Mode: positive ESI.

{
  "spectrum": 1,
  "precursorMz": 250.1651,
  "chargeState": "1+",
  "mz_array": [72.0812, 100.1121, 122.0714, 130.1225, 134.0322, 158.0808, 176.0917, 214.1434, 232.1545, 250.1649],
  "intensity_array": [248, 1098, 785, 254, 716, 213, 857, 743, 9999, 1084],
  "assignment": ["", "C6H14N+", "", "C7H16NO+", "", "", "C7H14NO4+", "C11H20NO3+", "C11H22NO4+", "C11H24NO5+ precursor"]
}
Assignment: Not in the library, but it fragments like *NC(C=O)C(O)C(O)C(O)CO with * = one 10:1 alkyl chain offset by -68.0626 = -C5H8. Formula C11H23NO5, [M+H]+. The link is tentative. It comes off at 0.4 min.

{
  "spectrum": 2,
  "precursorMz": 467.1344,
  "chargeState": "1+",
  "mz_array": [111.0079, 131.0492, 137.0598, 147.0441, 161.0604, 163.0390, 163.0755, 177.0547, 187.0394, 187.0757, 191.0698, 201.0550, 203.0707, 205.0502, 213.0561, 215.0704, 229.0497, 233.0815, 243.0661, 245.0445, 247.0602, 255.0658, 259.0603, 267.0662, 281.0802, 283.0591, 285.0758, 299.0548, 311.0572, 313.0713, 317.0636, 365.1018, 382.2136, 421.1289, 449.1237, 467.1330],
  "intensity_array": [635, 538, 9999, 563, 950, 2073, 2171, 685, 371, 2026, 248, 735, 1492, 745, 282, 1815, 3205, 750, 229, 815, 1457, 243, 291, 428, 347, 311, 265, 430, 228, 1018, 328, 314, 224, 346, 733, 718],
  "assignment": ["C5H3O3+", "C9H7O+", "C8H9O2+", "C9H7O2+", "C10H9O2+", "C9H7O3+", "C10H11O2+", "C10H9O3+", "", "C12H11O2+", "", "C12H9O3+", "C12H11O3+", "C11H9O4+", "", "C13H11O3+", "C13H9O4+", "C13H13O4+", "", "C13H9O5+", "C13H11O5+", "", "", "C16H11O4+", "", "", "", "C16H11O6+", "", "C17H13O6+", "", "", "", "", "C25H21O8+", "C25H23O9+ precursor"]
}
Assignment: Ion formula C25H23O9+; adduct and structure open. It comes off at 3.1 min.

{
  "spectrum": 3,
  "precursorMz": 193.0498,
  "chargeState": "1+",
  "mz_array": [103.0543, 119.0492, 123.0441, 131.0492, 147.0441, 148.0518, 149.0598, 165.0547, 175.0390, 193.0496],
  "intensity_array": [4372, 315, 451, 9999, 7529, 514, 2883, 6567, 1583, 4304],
  "assignment": ["C8H7+", "", "C7H7O2+", "C9H7O+", "C9H7O2+", "", "C9H9O2+", "C9H9O3+", "C10H7O3+", "C10H9O4+ precursor"]
}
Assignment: Ion formula C10H9O4+; adduct and structure open. It comes off at 3.1 min.

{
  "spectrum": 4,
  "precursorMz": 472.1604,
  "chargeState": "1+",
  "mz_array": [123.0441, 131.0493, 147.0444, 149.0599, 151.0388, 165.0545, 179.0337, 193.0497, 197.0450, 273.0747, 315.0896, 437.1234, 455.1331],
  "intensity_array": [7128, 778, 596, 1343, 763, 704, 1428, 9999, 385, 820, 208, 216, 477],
  "assignment": ["C7H7O2+", "C9H7O+", "C9H7O2+", "C9H9O2+", "C8H7O3+", "C9H9O3+", "C9H7O4+", "C10H9O4+", "", "", "", "", "C24H23O9+"]
}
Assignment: Tentative composition C24H26NO9+. It comes off at 3.1 min.

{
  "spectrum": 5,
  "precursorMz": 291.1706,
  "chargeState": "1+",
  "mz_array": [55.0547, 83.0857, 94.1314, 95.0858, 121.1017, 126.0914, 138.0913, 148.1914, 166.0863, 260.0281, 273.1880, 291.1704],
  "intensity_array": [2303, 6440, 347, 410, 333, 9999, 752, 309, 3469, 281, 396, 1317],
  "assignment": ["C4H7+", "C6H11+", "", "C7H11+", "", "C7H12NO+", "C8H12NO+", "", "C9H12NO2+", "", "", "C16H23N2O3+ precursor"]
}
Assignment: Tentative composition C16H23N2O3+. It comes off at 3.3 min.

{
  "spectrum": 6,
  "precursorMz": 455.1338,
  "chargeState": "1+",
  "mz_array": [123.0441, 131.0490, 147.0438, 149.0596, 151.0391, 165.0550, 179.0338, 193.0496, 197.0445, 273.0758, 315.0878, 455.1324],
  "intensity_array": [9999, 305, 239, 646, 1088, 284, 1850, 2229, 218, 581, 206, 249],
  "assignment": ["C7H7O2+", "", "", "C9H9O2+", "C8H7O3+", "", "C9H7O4+", "C10H9O4+", "", "C15H13O5+", "", "C24H23O9+ precursor"]
}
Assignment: Tentative composition C24H23O9+. It comes off at 3.4 min.

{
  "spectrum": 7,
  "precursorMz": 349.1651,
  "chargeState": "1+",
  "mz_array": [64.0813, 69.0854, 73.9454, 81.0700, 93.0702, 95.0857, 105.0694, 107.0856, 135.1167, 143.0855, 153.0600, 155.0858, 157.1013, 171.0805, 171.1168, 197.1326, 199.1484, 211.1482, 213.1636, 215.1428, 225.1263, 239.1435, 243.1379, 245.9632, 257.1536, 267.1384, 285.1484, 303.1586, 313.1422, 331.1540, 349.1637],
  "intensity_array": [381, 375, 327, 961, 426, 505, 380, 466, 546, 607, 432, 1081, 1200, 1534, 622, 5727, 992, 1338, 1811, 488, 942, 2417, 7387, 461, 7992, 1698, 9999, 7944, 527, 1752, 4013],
  "assignment": ["", "", "", "C6H9+", "C7H9+", "C7H11+", "", "C8H11+", "C10H15+", "C11H11+", "", "C12H11+", "C12H13+", "C12H11O+", "C13H15+", "C15H17+", "C15H19+", "C16H19+", "C16H21+", "C15H19O+", "", "C17H19O+", "C16H19O2+", "", "C17H21O2+", "C18H19O2+", "C18H21O3+", "C18H23O4+", "", "C19H23O5+", "C19H25O6+ precursor"]
}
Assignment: Ion C19H25O6+, likely [M+H]+ of C19H24O6; structure open. It comes off at 3.4 min.

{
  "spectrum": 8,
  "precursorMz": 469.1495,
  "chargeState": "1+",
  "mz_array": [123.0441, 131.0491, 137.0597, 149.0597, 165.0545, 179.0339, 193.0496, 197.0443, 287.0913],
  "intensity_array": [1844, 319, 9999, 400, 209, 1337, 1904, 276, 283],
  "assignment": ["C7H7O2+", "", "C8H9O2+", "", "", "C9H7O4+", "C10H9O4+", "", ""]
}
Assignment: Level 4: C25H25O9+. It comes off at 3.4 min.

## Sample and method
Source given for the study: environmental samples
Instrument: Q Exactive
Method: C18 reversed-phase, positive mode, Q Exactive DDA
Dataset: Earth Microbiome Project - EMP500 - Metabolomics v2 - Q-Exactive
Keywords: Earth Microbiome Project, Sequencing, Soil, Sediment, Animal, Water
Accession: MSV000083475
